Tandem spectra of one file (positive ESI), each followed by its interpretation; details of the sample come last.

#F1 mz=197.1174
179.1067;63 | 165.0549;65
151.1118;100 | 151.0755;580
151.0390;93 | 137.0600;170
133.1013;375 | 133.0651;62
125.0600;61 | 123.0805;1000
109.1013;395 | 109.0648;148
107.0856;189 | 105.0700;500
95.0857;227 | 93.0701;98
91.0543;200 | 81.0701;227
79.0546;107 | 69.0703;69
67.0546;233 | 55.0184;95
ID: The ion is C11H17O3+. Confidence 1.00. Elutes at 214 s.
Assigned peaks: 179.1067 C11H15O2+ loss of H2O; 151.1118 C10H15O+ loss of CH2O2; 151.0755 C9H11O2+ loss of C2H6O; 137.0600 C8H9O2+ loss of C3H8O; 133.1013 C10H13+ loss of CH2O2 + H2O; 133.0651 C9H9O+ loss of C2H8O2; 125.0600 C7H9O2+ loss of C4H8O; 123.0805 C8H11O+ loss of C3H6O2; 109.1013 C8H13+ loss of C3H4O3; 109.0648 C7H9O+ loss of C4H8O2; 107.0856 C8H11+ loss of C3H6O3; 105.0700 C8H9+ loss of C3H8O3; 95.0857 C7H11+; 93.0701 C7H9+; 91.0543 C7H7+; 81.0701 C6H9+; 79.0546 C6H7+; 69.0703 C5H9+; 67.0546 C5H7+; 55.0184 C3H3O+

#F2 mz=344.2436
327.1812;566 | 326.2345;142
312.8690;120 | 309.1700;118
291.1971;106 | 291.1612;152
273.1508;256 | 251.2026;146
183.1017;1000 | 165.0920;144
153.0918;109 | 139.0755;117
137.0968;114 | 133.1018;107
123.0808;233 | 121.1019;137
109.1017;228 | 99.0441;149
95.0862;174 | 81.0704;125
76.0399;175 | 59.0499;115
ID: The ion is C18H34NO5+. Confidence 0.98. Elutes at 215 s.
Assigned peaks: 183.1017 C10H15O3+; 165.0920 C10H13O2+; 153.0918 C9H13O2+; 139.0755 C8H11O2+; 137.0968 C9H13O+; 133.1018 C10H13+; 123.0808 C8H11O+; 121.1019 C9H13+; 109.1017 C8H13+; 99.0441 C5H7O2+; 95.0862 C7H11+; 81.0704 C6H9+; 76.0399 C2H6NO2+; 59.0499 C3H7O+

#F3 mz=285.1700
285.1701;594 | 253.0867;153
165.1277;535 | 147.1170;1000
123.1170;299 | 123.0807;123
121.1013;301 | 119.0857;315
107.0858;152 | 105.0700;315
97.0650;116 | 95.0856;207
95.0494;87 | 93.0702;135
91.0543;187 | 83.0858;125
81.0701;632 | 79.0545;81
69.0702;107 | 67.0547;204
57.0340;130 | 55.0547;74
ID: The ion is C15H25O5+. Confidence 0.99. Elutes at 215 s.
Assigned peaks: 285.1701 C15H25O5+ (precursor); 165.1277 C11H17O+; 147.1170 C11H15+; 123.1170 C9H15+; 123.0807 C8H11O+; 121.1013 C9H13+; 119.0857 C9H11+; 107.0858 C8H11+; 105.0700 C8H9+; 97.0650 C6H9O+; 95.0856 C7H11+; 95.0494 C6H7O+; 93.0702 C7H9+; 91.0543 C7H7+; 83.0858 C6H11+; 81.0701 C6H9+; 79.0545 C6H7+; 69.0702 C5H9+; 67.0547 C5H7+; 57.0340 C3H5O+; 55.0547 C4H7+

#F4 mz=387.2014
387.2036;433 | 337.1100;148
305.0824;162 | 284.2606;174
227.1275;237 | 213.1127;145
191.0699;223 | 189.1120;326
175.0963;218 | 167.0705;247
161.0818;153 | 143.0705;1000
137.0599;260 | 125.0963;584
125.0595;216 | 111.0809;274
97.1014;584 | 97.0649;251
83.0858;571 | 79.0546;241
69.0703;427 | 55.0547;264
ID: The ion is C19H31O8+. Confidence 0.96. Elutes at 215 s.
Assigned peaks: 387.2036 C19H31O8+ (precursor); 227.1275 C12H19O4+; 213.1127 C11H17O4+; 191.0699 C11H11O3+; 189.1120 C9H17O4+; 175.0963 C8H15O4+; 167.0705 C9H11O3+; 161.0818 C7H13O4+; 143.0705 C7H11O3+; 137.0599 C8H9O2+; 125.0963 C8H13O+; 125.0595 C7H9O2+; 111.0809 C7H11O+; 97.1014 C7H13+; 97.0649 C6H9O+; 83.0858 C6H11+; 79.0546 C6H7+; 69.0703 C5H9+; 55.0547 C4H7+

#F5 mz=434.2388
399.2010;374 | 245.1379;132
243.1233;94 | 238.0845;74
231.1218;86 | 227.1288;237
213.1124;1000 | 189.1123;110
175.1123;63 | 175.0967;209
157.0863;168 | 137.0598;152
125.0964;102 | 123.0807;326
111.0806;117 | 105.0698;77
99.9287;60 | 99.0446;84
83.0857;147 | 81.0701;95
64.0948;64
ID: Ion C20H36NO9+, likely [M+NH4]+ of C20H32O9; structure open. Confidence 0.95. Elutes at 217 s.
Assigned peaks: 399.2010 C20H31O8+ loss of H2O + NH3; 245.1379 C12H21O5+; 243.1233 C12H19O5+; 227.1288 C12H19O4+; 213.1124 C11H17O4+; 189.1123 C9H17O4+; 175.1123 C12H15O+; 175.0967 C8H15O4+; 157.0863 C8H13O3+; 137.0598 C8H9O2+; 125.0964 C8H13O+; 123.0807 C8H11O+; 111.0806 C7H11O+; 105.0698 C8H9+; 99.0446 C5H7O2+; 83.0857 C6H11+; 81.0701 C6H9+

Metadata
Organism or sample type: Homo sapiens
Mass spectrometer: Q Exactive
Material: skin swab
Data set: Pharm vs Control Skin study
